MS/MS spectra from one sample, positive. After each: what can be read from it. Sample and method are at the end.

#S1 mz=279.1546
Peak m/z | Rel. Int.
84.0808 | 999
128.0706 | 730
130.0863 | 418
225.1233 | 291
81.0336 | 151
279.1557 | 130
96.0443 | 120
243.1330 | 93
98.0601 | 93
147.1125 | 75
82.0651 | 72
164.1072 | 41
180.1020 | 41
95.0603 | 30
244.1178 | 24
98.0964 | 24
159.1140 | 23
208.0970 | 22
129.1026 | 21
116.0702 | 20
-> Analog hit: fructosyl-lysine | NC(CCCCNCC(=O)C(O)C(O)C(O)CO)C(=O)O | [M+H]+ | delta -30.0106 | -CH2O. Formula C11H22N2O6, [M+H]+. The scaffold is a hypothesis. RT 0.2 min.
Peak assignments: 81.0336: C5H5O+; 82.0651: C5H8N+; 84.0808: C5H10N+; 96.0443: C5H6NO+; 98.0601: C5H8NO+; 98.0964: C6H12N+; 116.0702: C5H10NO2+; 128.0706: C6H10NO2+; 130.0863: C6H12NO2+; 147.1125: C6H15N2O2+; 164.1072: C10H14NO+; 180.1020: C10H14NO2+; 208.0970: C11H14NO3+; 225.1233: C11H17N2O3+; 243.1330: C11H19N2O4+; 279.1557: precursor

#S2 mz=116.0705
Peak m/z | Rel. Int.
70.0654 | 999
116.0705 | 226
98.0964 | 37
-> Composition C5H10NO2+; not identified further. Likely class: Carboxylic acids and derivatives. Possibly formed in the source. RT 0.3 min.
Peak assignments: 70.0654: C4H8N+; 116.0705: precursor

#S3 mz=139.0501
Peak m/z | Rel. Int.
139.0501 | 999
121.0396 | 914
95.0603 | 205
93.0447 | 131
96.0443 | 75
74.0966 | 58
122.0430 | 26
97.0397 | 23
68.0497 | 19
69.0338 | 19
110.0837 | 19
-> Urocanic acid, C6H6N2O2, [M+H]+, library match (level 2). SMILES O=C(O)C=Cc1c[nH]cn1. RT 0.3 min.
Peak assignments: 68.0497: C4H6N+; 93.0447: C5H5N2+; 95.0603: C5H7N2+; 97.0397: C4H5N2O+; 121.0396: C6H5N2O+; 139.0501: precursor

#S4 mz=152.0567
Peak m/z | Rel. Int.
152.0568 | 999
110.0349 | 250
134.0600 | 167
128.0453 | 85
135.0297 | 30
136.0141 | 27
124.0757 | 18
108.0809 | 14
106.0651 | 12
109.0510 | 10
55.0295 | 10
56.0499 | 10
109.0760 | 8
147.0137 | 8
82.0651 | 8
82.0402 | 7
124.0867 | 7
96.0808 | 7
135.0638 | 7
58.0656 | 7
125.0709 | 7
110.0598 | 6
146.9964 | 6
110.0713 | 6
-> Composition C5H6N5O+; not identified further. RT 0.3 min.
Peak assignments: 110.0349: C4H4N3O+; 135.0297: C5H3N4O+; 152.0568: precursor

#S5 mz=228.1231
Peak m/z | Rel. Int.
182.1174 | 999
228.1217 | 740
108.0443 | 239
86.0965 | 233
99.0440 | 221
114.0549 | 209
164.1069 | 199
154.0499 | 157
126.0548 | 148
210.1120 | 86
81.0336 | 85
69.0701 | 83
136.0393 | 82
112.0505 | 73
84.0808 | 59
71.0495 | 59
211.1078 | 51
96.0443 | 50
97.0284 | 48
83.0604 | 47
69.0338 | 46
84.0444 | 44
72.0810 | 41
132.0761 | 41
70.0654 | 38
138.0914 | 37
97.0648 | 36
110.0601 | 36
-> Composition C11H18NO4+; not identified further. RT 0.4 min.
Peak assignments: 69.0338: C4H5O+; 69.0701: C5H9+; 71.0495: C4H7O+; 72.0810: C4H10N+; 81.0336: C5H5O+; 84.0444: C4H6NO+; 84.0808: C5H10N+; 86.0965: C5H12N+; 96.0443: C5H6NO+; 97.0284: C5H5O2+; 99.0440: C5H7O2+; 108.0443: C6H6NO+; 114.0549: C5H8NO2+; 126.0548: C6H8NO2+; 154.0499: C7H8NO3+; 164.1069: C10H14NO+; 182.1174: C10H16NO2+; 210.1120: C11H16NO3+; 228.1217: precursor

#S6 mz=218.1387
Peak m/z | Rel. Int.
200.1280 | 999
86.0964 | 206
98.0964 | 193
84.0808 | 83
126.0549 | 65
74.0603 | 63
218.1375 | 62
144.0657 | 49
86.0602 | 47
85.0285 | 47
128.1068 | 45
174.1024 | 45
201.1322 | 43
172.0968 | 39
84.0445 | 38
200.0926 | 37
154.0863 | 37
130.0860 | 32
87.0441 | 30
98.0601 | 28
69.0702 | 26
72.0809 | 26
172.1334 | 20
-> Composition C10H20NO4+; not identified further. RT 0.4 min.
Peak assignments: 74.0603: C3H8NO+; 84.0808: C5H10N+; 85.0285: C4H5O2+; 86.0602: C4H8NO+; 86.0964: C5H12N+; 98.0964: C6H12N+; 128.1068: C7H14NO+; 144.0657: C6H10NO3+; 200.1280: C10H18NO3+; 218.1375: precursor

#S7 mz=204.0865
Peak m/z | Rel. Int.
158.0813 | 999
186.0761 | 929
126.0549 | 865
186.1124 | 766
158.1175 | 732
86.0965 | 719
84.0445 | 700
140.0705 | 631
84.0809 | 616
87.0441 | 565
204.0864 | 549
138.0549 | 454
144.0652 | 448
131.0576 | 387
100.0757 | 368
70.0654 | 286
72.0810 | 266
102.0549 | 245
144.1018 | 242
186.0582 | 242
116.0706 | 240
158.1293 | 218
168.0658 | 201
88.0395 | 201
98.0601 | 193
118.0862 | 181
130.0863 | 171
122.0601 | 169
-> Composition C8H14NO5+; not identified further. RT 0.4 min.
Peak assignments: 70.0654: C4H8N+; 72.0810: C4H10N+; 84.0445: C4H6NO+; 84.0809: C5H10N+; 86.0965: C5H12N+; 87.0441: C4H7O2+; 88.0395: C3H6NO2+; 98.0601: C5H8NO+; 100.0757: C5H10NO+; 102.0549: C4H8NO2+; 116.0706: C5H10NO2+; 118.0862: C5H12NO2+; 122.0601: C7H8NO+; 126.0549: C6H8NO2+; 130.0863: C6H12NO2+; 138.0549: C7H8NO2+; 140.0705: C7H10NO2+; 144.0652: C6H10NO3+; 158.0813: C7H12NO3+; 168.0658: C8H10NO3+; 186.0761: C8H12NO4+; 204.0864: precursor

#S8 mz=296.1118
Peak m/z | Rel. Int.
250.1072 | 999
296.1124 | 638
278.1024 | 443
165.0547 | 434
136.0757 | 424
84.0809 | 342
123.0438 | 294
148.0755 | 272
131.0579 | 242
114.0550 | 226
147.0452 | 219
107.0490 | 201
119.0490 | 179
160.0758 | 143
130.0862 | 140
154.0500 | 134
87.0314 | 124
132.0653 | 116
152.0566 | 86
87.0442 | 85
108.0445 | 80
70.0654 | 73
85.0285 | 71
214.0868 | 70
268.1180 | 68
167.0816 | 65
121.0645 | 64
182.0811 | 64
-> Composition C14H18NO6+; not identified further. Likely class: Carboxylic acids and derivatives. RT 0.4 min.
Peak assignments: 70.0654: C4H8N+; 84.0809: C5H10N+; 85.0285: C4H5O2+; 87.0442: C4H7O2+; 107.0490: C7H7O+; 108.0445: C6H6NO+; 114.0550: C5H8NO2+; 119.0490: C8H7O+; 121.0645: C8H9O+; 123.0438: C7H7O2+; 130.0862: C6H12NO2+; 132.0653: C5H10NO3+; 136.0757: C8H10NO+; 148.0755: C9H10NO+; 154.0500: C7H8NO3+; 160.0758: C10H10NO+; 165.0547: C9H9O3+; 182.0811: C9H12NO3+; 214.0868: C13H12NO2+; 250.1072: C13H16NO4+; 268.1180: C13H18NO5+; 278.1024: C14H16NO5+; 296.1124: precursor

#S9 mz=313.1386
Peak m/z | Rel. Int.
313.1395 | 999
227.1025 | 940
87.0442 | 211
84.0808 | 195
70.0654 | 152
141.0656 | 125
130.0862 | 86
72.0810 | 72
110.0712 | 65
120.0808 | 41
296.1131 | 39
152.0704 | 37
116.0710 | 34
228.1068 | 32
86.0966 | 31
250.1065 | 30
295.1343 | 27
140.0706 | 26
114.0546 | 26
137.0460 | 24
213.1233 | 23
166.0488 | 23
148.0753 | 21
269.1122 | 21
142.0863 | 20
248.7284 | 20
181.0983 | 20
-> Best ion formula, uncertain: C14H21N2O6+. RT 0.5 min.
Peak assignments: 70.0654: C4H8N+; 72.0810: C4H10N+; 84.0808: C5H10N+; 87.0442: C4H7O2+; 120.0808: C8H10N+; 130.0862: C6H12NO2+; 141.0656: C6H9N2O2+; 227.1025: C10H15N2O4+; 296.1131: C14H18NO6+; 313.1395: precursor

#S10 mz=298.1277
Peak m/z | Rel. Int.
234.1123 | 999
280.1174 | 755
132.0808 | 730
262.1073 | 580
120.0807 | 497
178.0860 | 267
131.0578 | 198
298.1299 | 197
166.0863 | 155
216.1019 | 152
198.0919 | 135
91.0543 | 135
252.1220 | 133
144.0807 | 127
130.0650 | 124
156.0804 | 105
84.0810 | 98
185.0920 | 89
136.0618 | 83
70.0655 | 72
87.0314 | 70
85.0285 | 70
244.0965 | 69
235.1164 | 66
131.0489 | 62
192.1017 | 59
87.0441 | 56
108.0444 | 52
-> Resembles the [M+H]+ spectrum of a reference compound (O=CC(NC(Cc1ccccc1)C(=O)O)C(O)C(O)C(O)CO, m/z 328.1391); the precursor differs by -CH2O. Ion C14H20NO6+, neutral C14H19NO6. The link is tentative. RT 0.5 min.
Peak assignments: 85.0285: C4H5O2+; 87.0441: C4H7O2+; 91.0543: C7H7+; 120.0807: C8H10N+; 130.0650: C9H8N+; 131.0489: C9H7O+; 132.0808: C9H10N+; 144.0807: C10H10N+; 156.0804: C11H10N+; 166.0863: C9H12NO2+; 178.0860: C10H12NO2+; 192.1017: C11H14NO2+; 198.0919: C13H12NO+; 216.1019: C13H14NO2+; 234.1123: C13H16NO3+; 244.0965: C14H14NO3+; 252.1220: C13H18NO4+; 262.1073: C14H16NO4+; 280.1174: C14H18NO5+; 298.1299: precursor

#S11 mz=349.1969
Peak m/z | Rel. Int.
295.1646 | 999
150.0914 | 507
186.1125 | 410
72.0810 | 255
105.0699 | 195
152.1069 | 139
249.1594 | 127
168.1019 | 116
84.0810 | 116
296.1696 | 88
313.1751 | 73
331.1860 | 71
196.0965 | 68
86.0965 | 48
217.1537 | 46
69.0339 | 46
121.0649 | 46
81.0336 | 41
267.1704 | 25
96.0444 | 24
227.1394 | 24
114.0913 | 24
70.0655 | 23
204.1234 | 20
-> Likely formula C15H28N2O7 ([M+H]+, ion C15H29N2O7+). RT 0.5 min.
Peak assignments: 69.0339: C4H5O+; 72.0810: C4H10N+; 81.0336: C5H5O+; 84.0810: C5H10N+; 86.0965: C5H12N+; 105.0699: C8H9+; 121.0649: C8H9O+; 150.0914: C9H12NO+; 152.1069: C9H14NO+; 168.1019: C9H14NO2+; 186.1125: C9H16NO3+; 217.1537: C10H21N2O3+; 249.1594: C14H21N2O2+; 295.1646: C15H23N2O4+; 313.1751: C15H25N2O5+; 331.1860: C15H27N2O6+

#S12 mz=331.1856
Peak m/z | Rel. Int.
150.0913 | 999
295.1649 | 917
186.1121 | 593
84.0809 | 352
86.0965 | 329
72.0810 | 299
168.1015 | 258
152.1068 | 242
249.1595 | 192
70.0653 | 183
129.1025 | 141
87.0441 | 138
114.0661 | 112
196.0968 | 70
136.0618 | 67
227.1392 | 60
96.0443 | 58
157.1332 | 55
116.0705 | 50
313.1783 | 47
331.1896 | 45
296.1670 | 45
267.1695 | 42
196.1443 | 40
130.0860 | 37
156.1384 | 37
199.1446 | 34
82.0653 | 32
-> Best ion formula, uncertain: C15H27N2O6+. RT 0.5 min.
Peak assignments: 70.0653: C4H8N+; 72.0810: C4H10N+; 84.0809: C5H10N+; 86.0965: C5H12N+; 87.0441: C4H7O2+; 96.0443: C5H6NO+; 116.0705: C5H10NO2+; 129.1025: C6H13N2O+; 150.0913: C9H12NO+; 152.1068: C9H14NO+; 157.1332: C8H17N2O+; 168.1015: C9H14NO2+; 186.1121: C9H16NO3+; 196.0968: C10H14NO3+; 227.1392: C11H19N2O3+; 249.1595: C14H21N2O2+; 267.1695: C14H23N2O3+; 295.1649: C15H23N2O4+; 331.1896: precursor

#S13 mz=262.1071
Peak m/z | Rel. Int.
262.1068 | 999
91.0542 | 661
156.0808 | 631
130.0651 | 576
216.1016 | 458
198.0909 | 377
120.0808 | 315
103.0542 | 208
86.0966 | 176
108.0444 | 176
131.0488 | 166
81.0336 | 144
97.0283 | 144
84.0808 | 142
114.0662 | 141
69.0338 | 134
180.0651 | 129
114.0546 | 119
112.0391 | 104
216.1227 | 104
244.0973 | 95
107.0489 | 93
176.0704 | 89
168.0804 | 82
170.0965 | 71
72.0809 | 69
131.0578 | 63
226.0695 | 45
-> Composition C14H16NO4+; not identified further. Possibly an in-source product of S10. RT 0.5 min.
Peak assignments: 69.0338: C4H5O+; 72.0809: C4H10N+; 81.0336: C5H5O+; 84.0808: C5H10N+; 91.0542: C7H7+; 97.0283: C5H5O2+; 103.0542: C8H7+; 107.0489: C7H7O+; 108.0444: C6H6NO+; 112.0391: C5H6NO2+; 114.0546: C5H8NO2+; 120.0808: C8H10N+; 130.0651: C9H8N+; 131.0488: C9H7O+; 156.0808: C11H10N+; 168.0804: C12H10N+; 170.0965: C12H12N+; 176.0704: C10H10NO2+; 180.0651: C9H10NO3+; 198.0909: C13H12NO+; 216.1016: C13H14NO2+; 244.0973: C14H14NO3+; 262.1068: precursor

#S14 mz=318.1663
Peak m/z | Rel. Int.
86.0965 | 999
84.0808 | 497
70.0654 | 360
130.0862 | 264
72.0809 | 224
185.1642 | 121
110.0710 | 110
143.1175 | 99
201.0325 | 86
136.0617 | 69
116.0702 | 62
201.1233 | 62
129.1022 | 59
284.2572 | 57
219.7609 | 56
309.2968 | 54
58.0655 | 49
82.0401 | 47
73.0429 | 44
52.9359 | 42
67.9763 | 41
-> Likely formula C13H23N3O6 ([M+H]+, ion C13H24N3O6+). RT 0.5 min.
Peak assignments: 58.0655: C3H8N+; 70.0654: C4H8N+; 72.0809: C4H10N+; 82.0401: C3H4N3+; 84.0808: C5H10N+; 86.0965: C5H12N+; 110.0710: C5H8N3+; 116.0702: C5H10NO2+; 129.1022: C6H13N2O+; 130.0862: C6H12NO2+; 143.1175: C7H15N2O+; 185.1642: C10H21N2O+; 201.1233: C9H17N2O3+

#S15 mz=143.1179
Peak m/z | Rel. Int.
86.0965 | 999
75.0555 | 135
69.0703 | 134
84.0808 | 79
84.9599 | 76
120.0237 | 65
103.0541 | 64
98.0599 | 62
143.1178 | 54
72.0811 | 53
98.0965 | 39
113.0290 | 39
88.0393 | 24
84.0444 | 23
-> Likely formula C7H14N2O ([M+H]+, ion C7H15N2O+). Likely class: Carboxylic acids and derivatives. RT 0.6 min.
Peak assignments: 69.0703: C5H9+; 72.0811: C4H10N+; 75.0555: C2H7N2O+; 84.0808: C5H10N+; 86.0965: C5H12N+; 98.0599: C5H8NO+; 143.1178: precursor

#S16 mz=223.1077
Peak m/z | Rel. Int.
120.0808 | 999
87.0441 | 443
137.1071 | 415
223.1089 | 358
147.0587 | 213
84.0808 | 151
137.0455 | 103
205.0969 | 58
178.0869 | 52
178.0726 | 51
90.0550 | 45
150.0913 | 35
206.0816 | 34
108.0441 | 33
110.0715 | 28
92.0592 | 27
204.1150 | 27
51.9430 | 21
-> Likely formula C11H14N2O3 ([M+H]+, ion C11H15N2O3+). Likely class: Carboxylic acids and derivatives. RT 0.6 min.
Peak assignments: 84.0808: C5H10N+; 87.0441: C4H7O2+; 90.0550: C3H8NO2+; 120.0808: C8H10N+; 137.1071: C8H13N2+; 178.0869: C10H12NO2+; 205.0969: C11H13N2O2+; 223.1089: precursor

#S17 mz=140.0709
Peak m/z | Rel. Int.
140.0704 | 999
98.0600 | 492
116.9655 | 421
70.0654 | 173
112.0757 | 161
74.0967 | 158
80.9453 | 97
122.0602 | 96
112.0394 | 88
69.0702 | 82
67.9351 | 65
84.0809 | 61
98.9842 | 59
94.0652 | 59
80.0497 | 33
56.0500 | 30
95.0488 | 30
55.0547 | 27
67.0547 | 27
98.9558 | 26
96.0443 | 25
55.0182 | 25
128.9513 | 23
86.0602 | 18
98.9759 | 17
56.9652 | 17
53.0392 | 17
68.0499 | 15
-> Composition C7H10NO2+; not identified further. RT 0.6 min.
Peak assignments: 55.0182: C3H3O+; 55.0547: C4H7+; 56.0500: C3H6N+; 67.0547: C5H7+; 69.0702: C5H9+; 70.0654: C4H8N+; 80.0497: C5H6N+; 84.0809: C5H10N+; 94.0652: C6H8N+; 95.0488: C6H7O+; 96.0443: C5H6NO+; 98.0600: C5H8NO+; 112.0394: C5H6NO2+; 112.0757: C6H10NO+; 122.0602: C7H8NO+; 140.0704: precursor

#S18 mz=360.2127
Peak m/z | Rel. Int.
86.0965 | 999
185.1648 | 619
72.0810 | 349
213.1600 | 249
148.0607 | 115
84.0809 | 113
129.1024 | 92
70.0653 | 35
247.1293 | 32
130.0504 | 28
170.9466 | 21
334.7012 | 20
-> Likely formula C16H29N3O6 ([M+H]+, ion C16H30N3O6+). RT 0.6 min.
Peak assignments: 72.0810: C4H10N+; 84.0809: C5H10N+; 86.0965: C5H12N+; 129.1024: C6H13N2O+; 148.0607: C5H10NO4+; 185.1648: C10H21N2O+; 213.1600: C11H21N2O2+
Structure candidates for C16H29N3O6 [M+H]+, most likely first: Ile-Val-Glu, CCC(C)C(N)C(=O)NC(C(=O)NC(CCC(=O)O)C(=O)O)C(C)C: 0.48; Leu-Val-Glu, CC(C)CC(N)C(=O)NC(C(=O)NC(CCC(=O)O)C(=O)O)C(C)C: 0.06; Val-Ile-Glu, CCC(C)C(NC(=O)C(N)C(C)C)C(=O)NC(CCC(=O)O)C(=O)O: 0.04; something else: 0.42

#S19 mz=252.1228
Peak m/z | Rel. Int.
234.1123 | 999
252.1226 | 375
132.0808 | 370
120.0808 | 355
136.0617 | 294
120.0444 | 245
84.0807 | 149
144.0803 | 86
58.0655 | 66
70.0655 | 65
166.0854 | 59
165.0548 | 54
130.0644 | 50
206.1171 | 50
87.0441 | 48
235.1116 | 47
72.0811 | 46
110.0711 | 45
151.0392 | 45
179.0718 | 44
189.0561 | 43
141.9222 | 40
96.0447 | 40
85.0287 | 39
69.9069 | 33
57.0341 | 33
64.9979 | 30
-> Likely formula C13H17NO4 ([M+H]+, ion C13H18NO4+). RT 0.6 min.
Peak assignments: 58.0655: C3H8N+; 70.0655: C4H8N+; 72.0811: C4H10N+; 84.0807: C5H10N+; 87.0441: C4H7O2+; 120.0444: C7H6NO+; 120.0808: C8H10N+; 130.0644: C9H8N+; 132.0808: C9H10N+; 144.0803: C10H10N+; 151.0392: C8H7O3+; 165.0548: C9H9O3+; 166.0854: C9H12NO2+; 206.1171: C12H16NO2+; 234.1123: C13H16NO3+; 252.1226: precursor

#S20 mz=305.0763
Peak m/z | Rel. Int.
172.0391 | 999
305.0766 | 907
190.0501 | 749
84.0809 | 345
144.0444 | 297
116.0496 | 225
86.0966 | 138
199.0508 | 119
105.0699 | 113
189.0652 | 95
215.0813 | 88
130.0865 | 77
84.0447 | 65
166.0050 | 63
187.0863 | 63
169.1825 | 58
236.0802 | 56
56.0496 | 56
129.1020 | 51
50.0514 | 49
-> Likely formula C14H12N2O6 ([M+H]+, ion C14H13N2O6+). Likely class: Carboxylic acids and derivatives. RT 0.6 min.
Peak assignments: 56.0496: C3H6N+; 84.0447: C4H6NO+; 105.0699: C8H9+; 116.0496: C8H6N+; 144.0444: C9H6NO+; 172.0391: C10H6NO2+; 187.0863: C11H11N2O+; 189.0652: C10H9N2O2+; 190.0501: C10H8NO3+; 199.0508: C11H7N2O2+; 215.0813: C12H11N2O2+; 305.0766: precursor
Structure candidates for C14H12N2O6 [M+H]+, most likely first: 2-(2-oxo-1,2-dihydroquinoline-4-carboxamido)succinic acid, O=C(O)CC(NC(=O)c1cc(O)nc2ccccc12)C(=O)O: 0.17; something else: 0.83

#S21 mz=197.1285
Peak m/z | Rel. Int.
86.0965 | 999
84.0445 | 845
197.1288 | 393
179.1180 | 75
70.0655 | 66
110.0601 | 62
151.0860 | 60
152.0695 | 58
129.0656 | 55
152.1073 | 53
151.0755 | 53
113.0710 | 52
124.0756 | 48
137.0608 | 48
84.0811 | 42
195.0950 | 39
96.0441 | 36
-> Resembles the [M+H]+ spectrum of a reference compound (C=CC=CC(=O)NCCCCCN, m/z 183.1492); the precursor differs by +O -H2. Likely C10H16N2O2, observed as [M+H]+. Probably CH2 oxidized to a carbonyl; the site is not known. Treat the relationship as a lead only. RT 0.7 min.
Peak assignments: 84.0445: C4H6NO+; 84.0811: C5H10N+; 86.0965: C5H12N+; 96.0441: C5H6NO+; 110.0601: C6H8NO+; 113.0710: C5H9N2O+; 124.0756: C7H10NO+; 151.0860: C8H11N2O+; 152.1073: C9H14NO+; 179.1180: C10H15N2O+; 197.1288: precursor

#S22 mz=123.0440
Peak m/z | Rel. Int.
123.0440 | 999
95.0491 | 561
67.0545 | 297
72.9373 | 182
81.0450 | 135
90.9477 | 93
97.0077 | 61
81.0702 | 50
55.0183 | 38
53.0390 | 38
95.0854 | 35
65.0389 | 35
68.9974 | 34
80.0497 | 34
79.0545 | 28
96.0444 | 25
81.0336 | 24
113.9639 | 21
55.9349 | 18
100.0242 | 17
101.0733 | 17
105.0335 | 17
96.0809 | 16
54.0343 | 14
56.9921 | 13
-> Composition C7H7O2+; not identified further. RT 0.7 min.
Peak assignments: 53.0390: C4H5+; 55.0183: C3H3O+; 65.0389: C5H5+; 67.0545: C5H7+; 68.9974: C3HO2+; 79.0545: C6H7+; 81.0336: C5H5O+; 95.0491: C6H7O+; 123.0440: precursor

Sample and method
Species: Mus musculus
Mass spectrometer: Q Exactive
This injection: latitude and longitude as deposited: 40.10 N, 107.25 W; time: day 48; method: C18 reverse phase, positive mode, Q Exactive; setting: chronic disruption of rhythms; social defeat: SHC; treatment: vehicle (borate-buffered saline); material: feces; strain: C57BL/6N
Title: ONR Primary - Stool
Accession: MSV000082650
